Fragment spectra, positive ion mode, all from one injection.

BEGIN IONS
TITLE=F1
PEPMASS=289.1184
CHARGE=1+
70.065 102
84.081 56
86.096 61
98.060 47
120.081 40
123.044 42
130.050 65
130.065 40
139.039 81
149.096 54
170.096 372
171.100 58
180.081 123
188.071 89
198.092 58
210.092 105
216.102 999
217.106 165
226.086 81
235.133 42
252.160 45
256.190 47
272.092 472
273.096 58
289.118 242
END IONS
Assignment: C15H17N2O4+; most likely C15H16N2O4 as [M+H]+. No structure assigned. RT 145 s.
Candidates for C15H16N2O4 [M+H]+, with the chance of each: O=C(O)CCC1NC(C(=O)O)Cc2c1[nH]c1ccccc21 (38%); none of these (62%)

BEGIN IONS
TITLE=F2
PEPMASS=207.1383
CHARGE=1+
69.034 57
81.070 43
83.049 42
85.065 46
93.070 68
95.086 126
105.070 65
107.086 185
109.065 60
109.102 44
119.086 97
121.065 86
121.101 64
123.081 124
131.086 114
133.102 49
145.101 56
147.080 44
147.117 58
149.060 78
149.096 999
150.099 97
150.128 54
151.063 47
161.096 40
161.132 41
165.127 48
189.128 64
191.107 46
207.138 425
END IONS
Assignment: Ion formula C13H19O2+; adduct and structure open. RT 141 s.

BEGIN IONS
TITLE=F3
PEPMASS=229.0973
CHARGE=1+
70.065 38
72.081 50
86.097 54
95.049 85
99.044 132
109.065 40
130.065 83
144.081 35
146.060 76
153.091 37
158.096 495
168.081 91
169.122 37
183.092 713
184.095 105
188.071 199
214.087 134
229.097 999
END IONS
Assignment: Ion formula C13H13N2O2+; adduct and structure open. RT 139 s.

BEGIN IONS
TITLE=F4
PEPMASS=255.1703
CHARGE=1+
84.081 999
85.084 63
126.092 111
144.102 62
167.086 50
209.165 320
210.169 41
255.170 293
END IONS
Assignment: C13H23N2O3+; most likely C13H22N2O3 as [M+H]+. No structure assigned. Class: Carboxylic acids and derivatives. RT 135 s.
Candidates for C13H22N2O3 [M+H]+, with the chance of each: 1-(piperidine-2-carbonylamino)cyclohexane-1-carboxylic acid, O=C(NC1(C(=O)O)CCCCC1)C1CCCCN1 (44%); 2-amino-6-(3-cyclobut-2-en-1-ylpropanoylamino)hexanoic acid, NC(CCCCNC(=O)CCC1C=CC1)C(=O)O (6%); 1-(piperidine-2-carbonyl)azepane-2-carboxylic acid, O=C(O)C1CCCCCN1C(=O)C1CCCCN1 (3%); none of these (47%)

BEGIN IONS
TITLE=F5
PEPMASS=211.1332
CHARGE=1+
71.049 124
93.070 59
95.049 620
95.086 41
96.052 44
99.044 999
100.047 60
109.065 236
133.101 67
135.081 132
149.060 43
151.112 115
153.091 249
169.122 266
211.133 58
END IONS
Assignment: Ion formula C12H19O3+; adduct and structure open. RT 137 s.

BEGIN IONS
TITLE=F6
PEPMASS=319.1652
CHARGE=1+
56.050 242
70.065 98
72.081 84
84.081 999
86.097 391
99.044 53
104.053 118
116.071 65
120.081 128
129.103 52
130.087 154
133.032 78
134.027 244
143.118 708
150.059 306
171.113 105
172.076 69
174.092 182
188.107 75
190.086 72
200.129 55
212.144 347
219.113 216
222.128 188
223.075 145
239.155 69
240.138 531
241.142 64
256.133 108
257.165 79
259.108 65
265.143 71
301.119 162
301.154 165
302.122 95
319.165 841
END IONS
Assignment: C17H23N2O4+; most likely C17H22N2O4 as [M+H]+. No structure assigned. RT 135 s.

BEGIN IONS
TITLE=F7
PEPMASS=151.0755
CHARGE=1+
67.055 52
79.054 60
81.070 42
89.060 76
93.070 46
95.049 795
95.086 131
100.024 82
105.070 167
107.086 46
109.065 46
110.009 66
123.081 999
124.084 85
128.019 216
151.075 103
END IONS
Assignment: Ion formula C9H11O2+; adduct and structure open. RT 136 s.

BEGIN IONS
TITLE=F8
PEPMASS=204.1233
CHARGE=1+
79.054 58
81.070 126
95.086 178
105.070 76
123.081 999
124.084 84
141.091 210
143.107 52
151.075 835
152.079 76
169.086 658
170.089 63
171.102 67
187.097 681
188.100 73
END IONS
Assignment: Ion formula C9H18NO4+; adduct and structure open. RT 135 s.

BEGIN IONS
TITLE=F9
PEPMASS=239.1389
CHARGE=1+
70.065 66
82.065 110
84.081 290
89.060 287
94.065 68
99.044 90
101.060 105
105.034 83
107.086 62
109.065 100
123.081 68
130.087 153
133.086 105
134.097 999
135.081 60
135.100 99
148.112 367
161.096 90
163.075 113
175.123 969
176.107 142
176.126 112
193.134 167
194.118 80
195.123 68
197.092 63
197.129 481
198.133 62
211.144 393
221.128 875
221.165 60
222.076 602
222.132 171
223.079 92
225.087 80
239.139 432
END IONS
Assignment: C12H19N2O3+; most likely C12H18N2O3 as [M+H]+. No structure assigned. RT 140 s.
Candidates for C12H18N2O3 [M+H]+, with the chance of each: 2-amino-6-(2-formyl-5-methylpyrrol-1-yl)hexanoic acid, Cc1ccc(C=O)n1CCCCC(N)C(=O)O (in silico) (15%); none of these (85%)

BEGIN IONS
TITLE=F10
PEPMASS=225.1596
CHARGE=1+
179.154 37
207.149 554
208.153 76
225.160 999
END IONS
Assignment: C12H21N2O2+; most likely C12H20N2O2 as [M+H]+. No structure assigned. RT 144 s.
Candidates for C12H20N2O2 [M+H]+, with the chance of each: 8-(1-methylimidazol-2-yl)octanoic acid, Cn1ccnc1CCCCCCCC(=O)O (15%); none of these (85%)

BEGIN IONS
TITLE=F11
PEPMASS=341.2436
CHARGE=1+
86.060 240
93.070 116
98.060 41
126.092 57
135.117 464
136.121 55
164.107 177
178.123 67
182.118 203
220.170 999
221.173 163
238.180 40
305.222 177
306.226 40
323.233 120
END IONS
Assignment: Ion formula C18H33N2O4+; adduct and structure open. RT 131 s.

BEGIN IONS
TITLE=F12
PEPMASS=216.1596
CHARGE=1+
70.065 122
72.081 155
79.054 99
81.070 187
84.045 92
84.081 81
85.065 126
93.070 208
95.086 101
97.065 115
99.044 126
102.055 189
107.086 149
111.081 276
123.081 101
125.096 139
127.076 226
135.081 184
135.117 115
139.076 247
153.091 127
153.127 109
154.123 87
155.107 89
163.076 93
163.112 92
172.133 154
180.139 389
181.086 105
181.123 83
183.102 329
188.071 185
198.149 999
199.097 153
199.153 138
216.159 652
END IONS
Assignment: C11H22NO3+; most likely C11H21NO3 as [M+H]+. No structure assigned. RT 140 s.

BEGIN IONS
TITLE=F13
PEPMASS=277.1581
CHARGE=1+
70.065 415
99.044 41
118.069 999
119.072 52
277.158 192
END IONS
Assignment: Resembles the [M+H]+ spectrum of Met-Leu (CSCCC(N)C(=O)NC(CC(C)C)C(=O)O, m/z 263.1424); the precursor differs by +CH2. That gives C12H24N2O3S ([M+H]+). Probably one more CH2 (methylated form or homolog); the site is not known. Treat the relationship as a lead only. RT 131 s.

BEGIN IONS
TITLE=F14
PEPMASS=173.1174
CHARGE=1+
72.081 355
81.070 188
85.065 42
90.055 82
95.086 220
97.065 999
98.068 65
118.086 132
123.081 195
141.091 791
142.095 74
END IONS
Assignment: C9H17O3+; most likely C9H16O3 as [M+H]+. No structure assigned. RT 133 s.
Candidates for C9H16O3 [M+H]+, with the chance of each: methyl 3-(oxan-3-yl)propanoate, COC(=O)CCC1CCCOC1 (11%); none of these (89%)

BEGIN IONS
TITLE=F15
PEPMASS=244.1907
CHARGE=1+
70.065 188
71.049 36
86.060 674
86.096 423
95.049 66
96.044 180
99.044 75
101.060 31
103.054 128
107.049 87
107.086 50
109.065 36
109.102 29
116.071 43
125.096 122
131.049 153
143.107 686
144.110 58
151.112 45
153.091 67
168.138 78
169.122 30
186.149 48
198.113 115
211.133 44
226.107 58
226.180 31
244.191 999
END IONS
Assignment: C13H26NO3+; most likely C13H25NO3 as [M+H]+. No structure assigned. RT 136 s.

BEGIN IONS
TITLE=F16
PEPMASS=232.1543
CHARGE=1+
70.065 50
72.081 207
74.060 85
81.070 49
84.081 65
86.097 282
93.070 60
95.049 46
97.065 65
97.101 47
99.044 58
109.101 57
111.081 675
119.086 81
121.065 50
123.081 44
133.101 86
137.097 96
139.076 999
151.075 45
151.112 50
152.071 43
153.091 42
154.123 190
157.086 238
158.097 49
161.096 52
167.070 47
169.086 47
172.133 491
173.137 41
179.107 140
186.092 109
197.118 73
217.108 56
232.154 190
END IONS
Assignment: Ion formula C11H22NO4+; adduct and structure open. RT 135 s.

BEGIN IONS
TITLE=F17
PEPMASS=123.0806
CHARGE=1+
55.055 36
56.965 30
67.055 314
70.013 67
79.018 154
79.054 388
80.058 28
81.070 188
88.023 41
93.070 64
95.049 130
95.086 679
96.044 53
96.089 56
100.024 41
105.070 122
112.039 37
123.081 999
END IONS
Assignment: Ion formula C8H11O+; adduct and structure open. Co-elutes with F14, which gives this ion as a fragment: possibly formed in the source. RT 135 s.

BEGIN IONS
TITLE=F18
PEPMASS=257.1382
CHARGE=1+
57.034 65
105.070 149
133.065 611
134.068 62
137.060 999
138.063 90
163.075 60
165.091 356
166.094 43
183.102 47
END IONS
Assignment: C13H21O5+; most likely C13H20O5 as [M+H]+. No structure assigned. RT 143 s.
Candidates for C13H20O5 [M+H]+, with the chance of each: 2-[4-(3-Hydroxypropyl)-2-methoxyphenoxy]-1,3-propanediol, COc1cc(CCCO)ccc1OC(CO)CO (17%); none of these (83%)

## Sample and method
Source: Homo sapiens
MS platform: Q Exactive
Study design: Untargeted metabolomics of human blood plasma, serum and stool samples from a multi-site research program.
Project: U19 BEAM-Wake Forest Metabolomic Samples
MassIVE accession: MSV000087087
